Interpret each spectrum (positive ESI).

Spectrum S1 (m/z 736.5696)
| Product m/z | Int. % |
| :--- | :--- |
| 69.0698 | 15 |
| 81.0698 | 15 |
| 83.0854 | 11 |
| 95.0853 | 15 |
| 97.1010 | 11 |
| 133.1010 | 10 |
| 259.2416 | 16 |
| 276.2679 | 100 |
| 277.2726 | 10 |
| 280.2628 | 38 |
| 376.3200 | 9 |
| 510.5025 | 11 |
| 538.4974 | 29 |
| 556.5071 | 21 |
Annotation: C43H78NO8+; most likely C43H77NO8 as [M+H]+. No structure assigned. RT 598 s.
Peak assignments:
  69.0698 = C5H9+
  81.0698 = C6H9+
  83.0854 = C6H11+
  95.0853 = C7H11+
  97.1010 = C7H13+
  133.1010 = C10H13+
  259.2416 = C19H31+
  276.2679 = C19H34N+
  280.2628 = C18H34NO+
  376.3200 = C24H42NO2+
  510.5025 = C36H64N+
  538.4974 = C37H64NO+
  556.5071 = C37H66NO2+

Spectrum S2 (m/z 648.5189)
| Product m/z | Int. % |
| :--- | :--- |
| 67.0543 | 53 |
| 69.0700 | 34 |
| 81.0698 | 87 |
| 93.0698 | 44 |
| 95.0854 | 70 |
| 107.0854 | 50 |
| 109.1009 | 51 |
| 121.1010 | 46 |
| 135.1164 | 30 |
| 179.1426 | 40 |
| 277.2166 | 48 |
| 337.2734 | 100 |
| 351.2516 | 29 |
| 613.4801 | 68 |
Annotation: Composition C39H70NO6+; not identified further. RT 598 s.
Peak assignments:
  67.0543 = C5H7+
  69.0700 = C5H9+
  81.0698 = C6H9+
  93.0698 = C7H9+
  95.0854 = C7H11+
  107.0854 = C8H11+
  109.1009 = C8H13+
  121.1010 = C9H13+
  135.1164 = C10H15+
  179.1426 = C12H19O+
  277.2166 = C18H29O2+
  337.2734 = C21H37O3+
  351.2516 = C21H35O4+
  613.4801 = C39H65O5+

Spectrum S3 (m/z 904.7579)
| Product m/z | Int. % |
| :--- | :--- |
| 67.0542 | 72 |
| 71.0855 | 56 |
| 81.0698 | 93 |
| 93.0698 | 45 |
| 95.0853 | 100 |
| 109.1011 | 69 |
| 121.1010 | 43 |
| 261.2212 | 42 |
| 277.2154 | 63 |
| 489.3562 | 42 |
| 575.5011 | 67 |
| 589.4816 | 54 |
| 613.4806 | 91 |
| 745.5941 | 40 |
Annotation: Ion formula probably C55H102NO8+. RT 599 s.
Peak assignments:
  67.0542 = C5H7+
  71.0855 = C5H11+
  81.0698 = C6H9+
  93.0698 = C7H9+
  95.0853 = C7H11+
  109.1011 = C8H13+
  121.1010 = C9H13+
  261.2212 = C18H29O+
  277.2154 = C18H29O2+
  489.3562 = C30H49O5+
  575.5011 = C37H67O4+
  589.4816 = C37H65O5+
  745.5941 = C46H81O7+

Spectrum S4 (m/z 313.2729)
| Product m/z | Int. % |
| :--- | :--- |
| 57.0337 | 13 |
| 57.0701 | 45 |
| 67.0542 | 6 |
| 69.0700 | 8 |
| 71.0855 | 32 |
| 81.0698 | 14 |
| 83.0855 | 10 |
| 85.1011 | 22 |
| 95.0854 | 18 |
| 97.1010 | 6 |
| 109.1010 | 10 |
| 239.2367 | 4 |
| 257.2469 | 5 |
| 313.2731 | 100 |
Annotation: Composition C19H37O3+; not identified further. RT 603 s.
Peak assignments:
  57.0337 = C3H5O+
  57.0701 = C4H9+
  67.0542 = C5H7+
  69.0700 = C5H9+
  71.0855 = C5H11+
  81.0698 = C6H9+
  83.0855 = C6H11+
  85.1011 = C6H13+
  95.0854 = C7H11+
  97.1010 = C7H13+
  109.1010 = C8H13+
  239.2367 = C16H31O+
  257.2469 = C16H33O2+
  313.2731 = C19H37O3+ (precursor)

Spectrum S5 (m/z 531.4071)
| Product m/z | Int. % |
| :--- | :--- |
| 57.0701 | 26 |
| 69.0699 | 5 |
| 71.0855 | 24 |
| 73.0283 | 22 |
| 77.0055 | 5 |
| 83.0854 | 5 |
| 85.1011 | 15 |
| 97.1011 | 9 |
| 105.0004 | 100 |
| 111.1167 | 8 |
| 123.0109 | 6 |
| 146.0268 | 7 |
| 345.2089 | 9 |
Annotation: Level 3: C30H58O5S | [M+H]+ | CCCCCCCCCCCCOC(=O)CCSCCC(=O)OCCCCCCC(O)CCCCC or isomer Chain isomers are possible. RT 604 s.
Peak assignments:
  71.0855 = C5H11+
  73.0283 = C3H5O2+
  77.0055 = C2H5OS+
  83.0854 = C6H11+
  85.1011 = C6H13+
  97.1011 = C7H13+
  105.0004 = C3H5O2S+
  111.1167 = C8H15+
  123.0109 = C3H7O3S+
  345.2089 = C18H33O4S+

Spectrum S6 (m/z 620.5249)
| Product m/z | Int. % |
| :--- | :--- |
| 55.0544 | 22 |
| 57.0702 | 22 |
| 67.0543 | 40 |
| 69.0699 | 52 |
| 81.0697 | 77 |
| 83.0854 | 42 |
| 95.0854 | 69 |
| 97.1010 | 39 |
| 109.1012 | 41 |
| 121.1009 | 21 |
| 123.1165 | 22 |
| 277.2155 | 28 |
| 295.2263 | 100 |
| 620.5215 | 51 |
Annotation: Level 4: C38H70NO5+. RT 607 s.
Peak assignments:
  55.0544 = C4H7+
  57.0702 = C4H9+
  67.0543 = C5H7+
  69.0699 = C5H9+
  81.0697 = C6H9+
  83.0854 = C6H11+
  95.0854 = C7H11+
  97.1010 = C7H13+
  109.1012 = C8H13+
  121.1009 = C9H13+
  123.1165 = C9H15+
  277.2155 = C18H29O2+
  295.2263 = C18H31O3+
  620.5215 = C38H70NO5+ (precursor)

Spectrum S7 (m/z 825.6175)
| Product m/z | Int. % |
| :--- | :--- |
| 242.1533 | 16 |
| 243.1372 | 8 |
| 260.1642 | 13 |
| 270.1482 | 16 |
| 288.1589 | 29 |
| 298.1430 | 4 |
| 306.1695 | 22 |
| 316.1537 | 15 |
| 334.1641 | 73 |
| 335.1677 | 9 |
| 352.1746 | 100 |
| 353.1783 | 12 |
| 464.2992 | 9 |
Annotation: No confident match or formula. RT 615 s.

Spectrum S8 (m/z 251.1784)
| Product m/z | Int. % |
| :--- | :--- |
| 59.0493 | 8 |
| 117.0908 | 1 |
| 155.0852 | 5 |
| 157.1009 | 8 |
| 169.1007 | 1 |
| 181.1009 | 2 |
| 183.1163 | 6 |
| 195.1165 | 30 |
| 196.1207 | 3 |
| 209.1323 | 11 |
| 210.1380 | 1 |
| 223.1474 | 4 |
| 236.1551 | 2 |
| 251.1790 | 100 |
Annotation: Composition C19H23+; not identified further. RT 615 s.
Peak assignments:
  155.0852 = C12H11+
  157.1009 = C12H13+
  169.1007 = C13H13+
  181.1009 = C14H13+
  183.1163 = C14H15+
  195.1165 = C15H15+
  209.1323 = C16H17+
  223.1474 = C17H19+
  251.1790 = C19H23+ (precursor)

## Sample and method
Sample origin: Alternaria
Acquired on: Q Exactive
Study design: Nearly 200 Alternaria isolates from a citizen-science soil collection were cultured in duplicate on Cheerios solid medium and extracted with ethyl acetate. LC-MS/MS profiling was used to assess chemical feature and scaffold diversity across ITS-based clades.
Time: 3 weeks
Extract: ethyl acetate
Method: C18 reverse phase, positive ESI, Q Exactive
Material: fungal culture extract
Project: Chemical and Genetic Fungal Diversity
Keywords: LCMS, ALTERNARIA
Accession: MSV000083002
